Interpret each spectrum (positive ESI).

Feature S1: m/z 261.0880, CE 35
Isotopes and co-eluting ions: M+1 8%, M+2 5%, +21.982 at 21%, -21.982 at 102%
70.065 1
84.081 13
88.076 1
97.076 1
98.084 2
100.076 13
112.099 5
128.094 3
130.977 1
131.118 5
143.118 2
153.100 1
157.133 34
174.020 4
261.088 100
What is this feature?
C8H18N2O4S, seen as [M+Na]+; assigned to 4-(2-Hydroxyethyl)-1-piperazineethanesulfonic acid, O=S(=O)(O)CCN1CCN(CCO)CC1. Likely class: Diazinanes. Estimated probability 0.97. Observed at 654 s.
Assigned peaks: 70.065: C4H8N+; 84.081: C5H10N+; 100.076: C5H10NO+; 131.118: C6H15N2O+ (*N1CCN(CCO)CC1); 143.118: C7H15N2O+ (*CN1CCN(CCO)CC1); 153.100: C6H14N2NaO+; 157.133: C8H17N2O+ (*CCN1CCN(CCO)CC1); 174.020: C4H9NNaO3S+; 261.088: C8H18N2NaO4S+ precursor
Candidates for C8H18N2O4S [M+Na]+, with the chance of each: 4-(2-Hydroxyethyl)-1-piperazineethanesulfonic acid, O=S(=O)(O)CCN1CCN(CCO)CC1: 97%; not listed: 3%

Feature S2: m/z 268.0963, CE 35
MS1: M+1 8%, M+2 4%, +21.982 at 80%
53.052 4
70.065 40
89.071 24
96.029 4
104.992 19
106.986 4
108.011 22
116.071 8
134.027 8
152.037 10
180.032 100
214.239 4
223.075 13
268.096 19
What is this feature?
Ion C8H18N3O5S+; neutral C8H17N3O5S, RDBE 2; structure open. Observed at 654 s.
Assigned peaks: 70.065: C4H8N+; 89.071: C3H9N2O+; 96.029: CH6NO4+; 108.011: C2H6NO2S+; 116.071: C5H10NO2+; 134.027: C4H8NO2S+; 152.037: C4H10NO3S+; 180.032: C5H10NO4S+; 223.075: C7H15N2O4S+; 268.096: C8H18N3O5S+ precursor

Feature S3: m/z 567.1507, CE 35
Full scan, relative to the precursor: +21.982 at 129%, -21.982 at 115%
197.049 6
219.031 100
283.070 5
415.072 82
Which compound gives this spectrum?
No confident match or formula. Observed at 654 s.

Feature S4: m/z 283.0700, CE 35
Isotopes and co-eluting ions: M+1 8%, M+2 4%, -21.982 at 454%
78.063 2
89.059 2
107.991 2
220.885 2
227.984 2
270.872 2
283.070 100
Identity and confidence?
No annotation. Observed at 655 s.

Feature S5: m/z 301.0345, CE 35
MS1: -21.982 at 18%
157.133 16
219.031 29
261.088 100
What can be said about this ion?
No confident match or formula. Observed at 655 s.

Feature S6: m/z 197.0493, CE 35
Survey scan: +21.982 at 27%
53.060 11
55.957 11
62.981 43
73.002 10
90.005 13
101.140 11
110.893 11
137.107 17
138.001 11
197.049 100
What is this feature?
Unassigned. Observed at 655 s.

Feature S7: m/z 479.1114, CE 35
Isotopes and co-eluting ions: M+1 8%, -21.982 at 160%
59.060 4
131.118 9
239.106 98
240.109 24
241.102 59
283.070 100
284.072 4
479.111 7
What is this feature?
No annotation. Observed at 655 s.

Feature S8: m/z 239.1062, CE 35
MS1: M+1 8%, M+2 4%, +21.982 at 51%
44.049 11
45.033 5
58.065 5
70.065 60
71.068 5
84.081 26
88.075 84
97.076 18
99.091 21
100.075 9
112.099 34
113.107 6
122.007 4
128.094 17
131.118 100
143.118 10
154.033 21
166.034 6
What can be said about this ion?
C8H18N2O4S, [M+H]+: 4-(2-Hydroxyethyl)-1-piperazineethanesulfonic acid or an isomer (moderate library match). O=S(=O)(O)CCN1CCN(CCO)CC1. (Diazinanes). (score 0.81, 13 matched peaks) Co-elutes with S7, which gives this ion as a fragment: possibly formed in the source. Observed at 657 s.
Assigned peaks: 44.049: C2H6N+; 45.033: C2H5O+; 58.065: C3H8N+; 70.065: C4H8N+; 84.081: C5H10N+; 88.075: C4H10NO+; 97.076: C5H9N2+; 99.091: C5H11N2+; 100.075: C5H10NO+; 131.118: C6H15N2O+; 143.118: C7H15N2O+

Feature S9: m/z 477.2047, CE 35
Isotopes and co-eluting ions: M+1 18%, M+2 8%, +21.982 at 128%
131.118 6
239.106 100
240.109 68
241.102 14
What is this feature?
The ion is C16H37N4O8S2+. Likely class: Diazinanes. Estimated probability 0.97. Observed at 657 s.
Assigned peaks: 131.118: C6H15N2O+; 240.109: C9H22NO2S2+; 241.102: C7H17N2O7+

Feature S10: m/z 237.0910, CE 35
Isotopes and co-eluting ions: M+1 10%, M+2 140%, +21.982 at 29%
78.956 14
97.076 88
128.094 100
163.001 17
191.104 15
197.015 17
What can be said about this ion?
Unassigned. Observed at 657 s.

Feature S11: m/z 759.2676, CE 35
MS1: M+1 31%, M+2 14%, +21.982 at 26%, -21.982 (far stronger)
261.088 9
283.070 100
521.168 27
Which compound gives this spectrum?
No annotation. Observed at 657 s.

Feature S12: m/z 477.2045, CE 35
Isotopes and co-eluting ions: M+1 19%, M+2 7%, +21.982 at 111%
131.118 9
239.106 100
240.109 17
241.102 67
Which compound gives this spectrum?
The ion is C16H37N4O8S2+. Likely class: Diazinanes. Estimated probability 1.00. Observed at 657 s.
Assigned peaks: 131.118: C6H15N2O+; 241.102: C7H17N2O7+

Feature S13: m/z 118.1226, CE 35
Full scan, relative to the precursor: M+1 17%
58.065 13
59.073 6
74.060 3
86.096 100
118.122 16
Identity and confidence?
The ion is C6H16NO+. Estimated probability 1.00. Observed at 658 s.
Assigned peaks: 58.065: C3H8N+; 86.096: C5H12N+; 118.122: C6H16NO+ precursor

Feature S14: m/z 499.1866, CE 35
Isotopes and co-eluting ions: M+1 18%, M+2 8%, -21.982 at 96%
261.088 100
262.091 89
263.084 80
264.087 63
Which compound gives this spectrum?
The ion is C16H36N4NaO8S2+. This ion alone may not settle the call. Estimated probability 0.95. Observed at 658 s.

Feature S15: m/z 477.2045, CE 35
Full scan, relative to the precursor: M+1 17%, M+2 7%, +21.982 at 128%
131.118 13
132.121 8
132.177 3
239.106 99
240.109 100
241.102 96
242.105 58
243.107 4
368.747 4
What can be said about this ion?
The ion is C16H37N4O8S2+. Likely class: Diazinanes. Estimated probability 0.97. Observed at 659 s.
Assigned peaks: 131.118: C6H15N2O+; 240.109: C11H16N2O4+•; 241.102: C7H17N2O7+; 242.105: C8H20NO5S+

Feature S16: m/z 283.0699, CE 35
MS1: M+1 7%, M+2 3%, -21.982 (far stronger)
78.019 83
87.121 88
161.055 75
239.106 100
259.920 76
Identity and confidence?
No confident match or formula. Observed at 660 s.

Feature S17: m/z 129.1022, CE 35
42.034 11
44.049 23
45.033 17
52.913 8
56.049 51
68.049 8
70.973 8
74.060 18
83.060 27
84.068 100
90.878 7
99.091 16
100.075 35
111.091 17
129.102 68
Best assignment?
C6H13N2O+; most likely C6H12N2O as [M+H]+. No structure assigned. Estimated probability 0.85. Observed at 660 s.
Assigned peaks: 42.034: C2H4N+; 44.049: C2H6N+; 45.033: C2H5O+; 56.049: C3H6N+; 68.049: C4H6N+; 74.060: C3H8NO+; 83.060: C4H7N2+; 99.091: C5H11N2+; 100.075: C5H10NO+; 111.091: C6H11N2+; 129.102: C6H13N2O+ precursor
Candidates for C6H12N2O [M+H]+, with the chance of each: 2-(2,3-dihydro-1H-pyrazin-4-yl)ethanol, OCCN1C=CNCC1: 45%; 2-(3-methyl-2H-imidazol-1-yl)ethanol, CN1C=CN(CCO)C1: 22%; not listed: 33%

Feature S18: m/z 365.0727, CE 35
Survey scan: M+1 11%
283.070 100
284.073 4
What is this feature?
Not annotated. Observed at 661 s.

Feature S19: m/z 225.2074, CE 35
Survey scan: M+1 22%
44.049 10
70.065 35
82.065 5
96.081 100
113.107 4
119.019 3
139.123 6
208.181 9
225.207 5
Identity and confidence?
C12H25N4+; most likely C12H24N4 as [M+H]+. No structure assigned. Estimated probability 0.90. Observed at 661 s.
Assigned peaks: 44.049: C2H6N+; 70.065: C4H8N+; 82.065: C5H8N+; 96.081: C6H10N+; 139.123: C8H15N2+; 208.181: C12H22N3+; 225.207: C12H25N4+ precursor
Candidates for C12H24N4 [M+H]+, with the chance of each: CC1CC2NC(C)NC3NC(C)CC(N1)C23: 19%; 5,12-dimethyl-1,4,8,11-tetrazacyclotetradeca-4,11-diene, CC1=NCCNCCC(C)=NCCNCC1: 8%; CC1CC2NC(C)CC3NC(C)CC(N1)N32: 7%; not listed: 66%

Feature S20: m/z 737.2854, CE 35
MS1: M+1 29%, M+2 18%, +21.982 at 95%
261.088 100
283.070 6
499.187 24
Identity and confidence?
Unknown. Observed at 662 s.

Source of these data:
Species: Homo sapiens
Mass spectrometer: Thermo Orbitrap Fusion Lumos Tribrid
Method: HILIC positive mode
Treatment: rapamycin (mTOR inhibitor)
Material: CAR-T cells
Health: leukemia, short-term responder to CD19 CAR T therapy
Sample: outcome: Short term responders
Dataset: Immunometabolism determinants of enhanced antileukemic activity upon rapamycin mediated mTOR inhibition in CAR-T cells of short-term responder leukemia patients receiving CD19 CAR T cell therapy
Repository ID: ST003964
